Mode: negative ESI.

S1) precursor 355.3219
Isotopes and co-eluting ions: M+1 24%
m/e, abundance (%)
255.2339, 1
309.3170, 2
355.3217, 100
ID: Ion formula C22H43O3-; adduct and structure open. Class: Fatty Acyls. RT 9.0 min.
Annotated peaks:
- m/z 355.3217 C22H43O3- (precursor)
- m/z 309.3170 C21H41O- (loss of CH2O2)
- m/z 255.2339 C16H31O2-

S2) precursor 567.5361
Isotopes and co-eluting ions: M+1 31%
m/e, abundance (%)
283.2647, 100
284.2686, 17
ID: Ion formula C36H71O4-; adduct and structure open. RT 10.0 min.
Annotated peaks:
- m/z 283.2647 C18H35O2-

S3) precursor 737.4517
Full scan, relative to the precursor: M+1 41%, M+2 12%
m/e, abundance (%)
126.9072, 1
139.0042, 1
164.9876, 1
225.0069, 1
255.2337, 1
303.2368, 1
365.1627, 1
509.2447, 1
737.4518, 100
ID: Lipid: SQDG 28:0 (C37H70O12S, [M-H]-). Sum composition; the individual chains are not resolved. RT 9.2 min.
Annotated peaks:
- m/z 737.4518 C37H69O12S- (precursor)
- m/z 509.2447 C23H41O10S-
- m/z 365.1627 C16H29O7S-
- m/z 303.2368 C17H35O2S-
- m/z 255.2337 C16H31O2-
- m/z 225.0069 C6H9O7S-

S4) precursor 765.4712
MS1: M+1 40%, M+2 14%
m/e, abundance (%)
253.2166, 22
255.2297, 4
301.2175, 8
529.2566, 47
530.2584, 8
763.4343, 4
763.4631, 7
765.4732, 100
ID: Best ion formula, uncertain: C42H70O10P-. RT 9.5 min.
Annotated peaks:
- m/z 765.4732 C42H70O10P- (precursor)
- m/z 529.2566 C26H42O9P-
- m/z 301.2175 C20H29O2-
- m/z 253.2166 C16H29O2-

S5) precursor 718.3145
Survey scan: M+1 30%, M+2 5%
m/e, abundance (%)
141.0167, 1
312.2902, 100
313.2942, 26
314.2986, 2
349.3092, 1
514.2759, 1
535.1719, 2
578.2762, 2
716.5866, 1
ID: Formula C38H44F3N7O2S ([M-H]-), rings plus double bonds: 19. No structure assigned. RT 10.9 min.

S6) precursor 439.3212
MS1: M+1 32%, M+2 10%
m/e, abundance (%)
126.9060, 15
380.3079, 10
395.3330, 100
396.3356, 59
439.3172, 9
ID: Ion C29H43O3-, likely [M-H]- of C29H44O3; structure open. RT 8.4 min.
Annotated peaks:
- m/z 439.3172 C29H43O3- (precursor)
- m/z 395.3330 C28H43O- (loss of CO2)
- m/z 380.3079 C27H40O-•

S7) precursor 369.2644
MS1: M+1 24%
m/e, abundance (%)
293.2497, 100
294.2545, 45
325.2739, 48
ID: Ion formula C21H37O5-; adduct and structure open. RT 8.6 min.
Annotated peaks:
- m/z 325.2739 C20H37O3- (loss of CO2)
- m/z 293.2497 C19H33O2- (loss of C2H4O3)

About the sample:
Species: Asparagopsis taxiformis
MS platform: Bruker timsTOF
Sampling year: 2021
Material: gametophyte thalli
Time: Summer
Sample metadata: fractiontype: H'; month: 8
Data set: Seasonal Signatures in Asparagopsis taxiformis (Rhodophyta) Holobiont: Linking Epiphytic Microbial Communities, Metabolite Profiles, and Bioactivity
